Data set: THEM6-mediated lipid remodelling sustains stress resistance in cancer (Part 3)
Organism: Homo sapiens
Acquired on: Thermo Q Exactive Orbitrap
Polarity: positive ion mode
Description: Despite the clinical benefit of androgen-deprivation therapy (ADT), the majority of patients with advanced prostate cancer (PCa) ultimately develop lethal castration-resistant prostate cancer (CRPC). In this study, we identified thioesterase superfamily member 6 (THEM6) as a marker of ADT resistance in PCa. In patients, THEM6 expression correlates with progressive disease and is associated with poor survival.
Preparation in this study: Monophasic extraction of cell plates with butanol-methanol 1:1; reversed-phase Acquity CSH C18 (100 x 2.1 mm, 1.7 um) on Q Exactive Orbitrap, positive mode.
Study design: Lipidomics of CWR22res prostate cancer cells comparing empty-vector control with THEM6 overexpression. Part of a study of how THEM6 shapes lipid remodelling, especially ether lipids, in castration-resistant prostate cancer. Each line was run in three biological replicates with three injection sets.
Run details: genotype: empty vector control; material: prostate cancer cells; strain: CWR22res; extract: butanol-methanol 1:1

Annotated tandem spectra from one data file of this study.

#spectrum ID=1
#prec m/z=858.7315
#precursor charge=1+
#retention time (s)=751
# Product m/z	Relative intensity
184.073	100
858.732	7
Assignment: Level 3: PC O-42:1 | C50H100NO7P | [M+H]+.
Assigned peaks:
  858.732 C50H101NO7P+ precursor
  184.073 C5H15NO4P+

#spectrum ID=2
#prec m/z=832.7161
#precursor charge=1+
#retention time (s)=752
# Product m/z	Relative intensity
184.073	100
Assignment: Lipid: PC O-40:0 (C48H98NO7P, [M+H]+).
Assigned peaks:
  184.073 C5H15NO4P+

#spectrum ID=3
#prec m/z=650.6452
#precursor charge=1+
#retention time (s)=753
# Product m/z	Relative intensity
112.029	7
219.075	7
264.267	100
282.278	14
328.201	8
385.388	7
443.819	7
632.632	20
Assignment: Fragments are those of a ceramide. Mass fits Cer 18:1;O2/24:0, C42H83NO3, as [M+H]+.
Assigned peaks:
  632.632 C42H82NO2+ loss of H2O
  282.278 C18H36NO+
  264.267 C18H34N+

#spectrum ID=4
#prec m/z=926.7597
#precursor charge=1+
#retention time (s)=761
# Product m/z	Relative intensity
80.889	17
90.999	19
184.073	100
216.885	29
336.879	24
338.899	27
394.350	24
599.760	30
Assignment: Lipid: PC 46:2 (C54H104NO8P, [M+H]+).
Assigned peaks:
  184.073 C5H15NO4P+

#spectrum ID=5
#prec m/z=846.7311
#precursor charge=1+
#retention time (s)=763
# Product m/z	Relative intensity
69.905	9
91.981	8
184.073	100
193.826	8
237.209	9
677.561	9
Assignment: Lipid: PC O-41:0 (C49H100NO7P, [M+H]+).
Assigned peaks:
  184.073 C5H15NO4P+

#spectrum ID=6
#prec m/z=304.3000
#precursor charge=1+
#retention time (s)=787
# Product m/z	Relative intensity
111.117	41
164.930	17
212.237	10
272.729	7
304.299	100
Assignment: Ion formula C21H38N+; adduct and structure open. Confidence 1.00.
Assigned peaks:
  304.299 C21H38N+ precursor
  212.237 C14H30N+ loss of C7H8
  111.117 C8H15+

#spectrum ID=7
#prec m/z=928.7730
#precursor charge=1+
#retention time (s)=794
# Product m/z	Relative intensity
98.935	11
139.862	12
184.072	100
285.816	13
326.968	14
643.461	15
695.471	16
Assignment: Level 3: PC 46:1 | C54H106NO8P | [M+H]+.
Assigned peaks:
  184.072 C5H15NO4P+

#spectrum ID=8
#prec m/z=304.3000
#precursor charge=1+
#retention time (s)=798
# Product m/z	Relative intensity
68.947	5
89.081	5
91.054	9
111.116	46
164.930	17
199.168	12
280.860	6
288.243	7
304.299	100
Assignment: Ion formula C21H38N+; adduct and structure open. Confidence 0.97.
Assigned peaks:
  304.299 C21H38N+ precursor
  111.116 C8H15+
  91.054 C7H7+

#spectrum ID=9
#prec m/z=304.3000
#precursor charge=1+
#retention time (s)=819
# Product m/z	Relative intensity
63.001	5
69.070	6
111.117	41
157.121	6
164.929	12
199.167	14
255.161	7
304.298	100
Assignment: Ion formula C21H38N+; adduct and structure open. Confidence 0.97.
Assigned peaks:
  304.298 C21H38N+ precursor
  111.117 C8H15+
  69.070 C5H9+

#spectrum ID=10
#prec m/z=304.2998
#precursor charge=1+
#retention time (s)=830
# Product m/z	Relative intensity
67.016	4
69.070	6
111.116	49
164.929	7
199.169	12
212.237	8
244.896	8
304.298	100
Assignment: Ion formula C21H38N+; adduct and structure open. Confidence 0.97.
Assigned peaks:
  304.298 C21H38N+ precursor
  212.237 C14H30N+ loss of C7H8
  111.116 C8H15+
  69.070 C5H9+

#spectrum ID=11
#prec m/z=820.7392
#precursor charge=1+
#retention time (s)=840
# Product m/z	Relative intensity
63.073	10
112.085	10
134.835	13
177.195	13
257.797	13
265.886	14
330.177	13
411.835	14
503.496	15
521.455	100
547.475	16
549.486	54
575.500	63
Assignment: [M+NH4]+ of TG 48:2, C51H94O6 (rule-based lipid annotation).
Assigned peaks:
  575.500 C37H67O4+
  549.486 C35H65O4+
  521.455 C33H61O4+

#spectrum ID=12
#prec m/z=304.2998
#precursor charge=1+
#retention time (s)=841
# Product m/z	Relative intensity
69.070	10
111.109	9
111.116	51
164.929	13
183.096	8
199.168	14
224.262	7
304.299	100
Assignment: Ion formula C21H38N+; adduct and structure open. Confidence 0.97.
Assigned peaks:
  304.299 C21H38N+ precursor
  111.116 C8H15+
  69.070 C5H9+

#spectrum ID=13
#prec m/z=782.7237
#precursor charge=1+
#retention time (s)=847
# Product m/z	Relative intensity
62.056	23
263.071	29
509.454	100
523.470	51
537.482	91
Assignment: Lipid: TG 45:0 (C48H92O6, [M+NH4]+). Only the total of carbons and double bonds is known.
Assigned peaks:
  523.470 C33H63O4+
  509.454 C32H61O4+

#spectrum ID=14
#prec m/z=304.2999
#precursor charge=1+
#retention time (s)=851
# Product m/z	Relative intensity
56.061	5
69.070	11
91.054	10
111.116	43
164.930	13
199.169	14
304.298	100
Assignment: Ion formula C21H38N+; adduct and structure open. Confidence 0.97.
Assigned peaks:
  304.298 C21H38N+ precursor
  111.116 C8H15+
  91.054 C7H7+
  69.070 C5H9+

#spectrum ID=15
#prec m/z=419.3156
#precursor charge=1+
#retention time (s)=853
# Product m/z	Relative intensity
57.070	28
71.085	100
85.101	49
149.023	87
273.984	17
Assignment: Formula C26H42O4 ([M+H]+), rings plus double bonds: 6. No structure assigned.
Assigned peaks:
  149.023 C8H5O3+
  85.101 C6H13+
  71.085 C5H11+
  57.070 C4H9+

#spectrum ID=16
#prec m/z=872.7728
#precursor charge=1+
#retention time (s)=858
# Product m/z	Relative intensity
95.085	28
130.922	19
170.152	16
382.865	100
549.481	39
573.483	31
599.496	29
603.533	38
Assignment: triacylglycerol; TG 52:4; C55H98O6; [M+NH4]+.
Assigned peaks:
  603.533 C39H71O4+
  95.085 C7H11+

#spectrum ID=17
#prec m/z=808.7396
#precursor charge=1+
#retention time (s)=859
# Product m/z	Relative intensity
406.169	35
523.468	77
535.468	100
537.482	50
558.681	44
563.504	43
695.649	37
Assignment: triacylglycerol; TG 47:1; C50H94O6; [M+NH4]+.
Assigned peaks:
  535.468 C34H63O4+
  523.468 C33H63O4+

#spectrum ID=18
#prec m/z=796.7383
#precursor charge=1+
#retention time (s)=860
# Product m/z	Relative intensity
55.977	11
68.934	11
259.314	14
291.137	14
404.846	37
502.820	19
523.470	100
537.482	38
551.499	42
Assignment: Lipid: TG 46:0 (C49H94O6, [M+NH4]+).
Assigned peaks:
  523.470 C33H63O4+

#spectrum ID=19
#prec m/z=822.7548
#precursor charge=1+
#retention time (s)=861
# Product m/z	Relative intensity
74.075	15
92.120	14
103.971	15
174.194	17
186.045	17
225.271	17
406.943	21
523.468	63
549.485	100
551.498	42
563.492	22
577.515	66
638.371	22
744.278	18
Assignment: [M+NH4]+ of TG 48:1, C51H96O6 (rule-based lipid annotation).
Assigned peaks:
  577.515 C37H69O4+
  549.485 C35H65O4+
  523.468 C33H63O4+

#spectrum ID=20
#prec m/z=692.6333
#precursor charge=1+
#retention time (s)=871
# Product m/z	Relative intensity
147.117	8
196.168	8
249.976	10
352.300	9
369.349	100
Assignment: Fragments are those of a cholesteryl ester. Mass fits CE 20:3, C47H78O2, as [M+NH4]+.
Assigned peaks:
  369.349 C27H45+
  196.168 C12H22NO+
  147.117 C11H15+

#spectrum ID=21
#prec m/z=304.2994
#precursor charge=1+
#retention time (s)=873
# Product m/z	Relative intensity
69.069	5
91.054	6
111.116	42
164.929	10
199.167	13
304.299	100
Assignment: Ion formula C21H38N+; adduct and structure open. Confidence 0.97.
Assigned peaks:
  304.299 C21H38N+ precursor
  111.116 C8H15+
  91.054 C7H7+
  69.069 C5H9+

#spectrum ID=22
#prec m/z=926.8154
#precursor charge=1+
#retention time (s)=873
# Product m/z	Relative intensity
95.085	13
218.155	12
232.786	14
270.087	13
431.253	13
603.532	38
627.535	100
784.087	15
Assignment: [M+NH4]+ of TG 56:5, C59H104O6 (rule-based lipid annotation).
Assigned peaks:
  627.535 C41H71O4+
  603.532 C39H71O4+
  270.087 C16H14O4+•
  95.085 C7H11+

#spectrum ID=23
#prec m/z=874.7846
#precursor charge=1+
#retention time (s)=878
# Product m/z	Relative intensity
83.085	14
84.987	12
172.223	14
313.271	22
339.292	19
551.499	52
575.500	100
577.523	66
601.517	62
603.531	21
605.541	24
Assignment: Lipid: TG 52:3 (C55H100O6, [M+NH4]+).
Assigned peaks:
  603.531 C39H71O4+
  601.517 C39H69O4+
  575.500 C37H67O4+
  339.292 C24H37N+•
  83.085 C6H11+

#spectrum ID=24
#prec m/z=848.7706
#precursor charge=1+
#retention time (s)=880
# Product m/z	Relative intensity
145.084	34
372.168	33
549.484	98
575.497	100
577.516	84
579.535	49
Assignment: triacylglycerol; TG 50:2; C53H98O6; [M+NH4]+.
Assigned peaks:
  577.516 C37H69O4+
  549.484 C35H65O4+

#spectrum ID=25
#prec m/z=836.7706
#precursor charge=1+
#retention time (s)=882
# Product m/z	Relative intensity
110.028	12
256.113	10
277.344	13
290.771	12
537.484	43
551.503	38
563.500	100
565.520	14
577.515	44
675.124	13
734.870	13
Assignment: triacylglycerol; TG 49:1; C52H98O6; [M+NH4]+.
Assigned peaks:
  577.515 C37H69O4+
  563.500 C36H67O4+
  551.503 C35H67O4+
  537.484 C34H65O4+
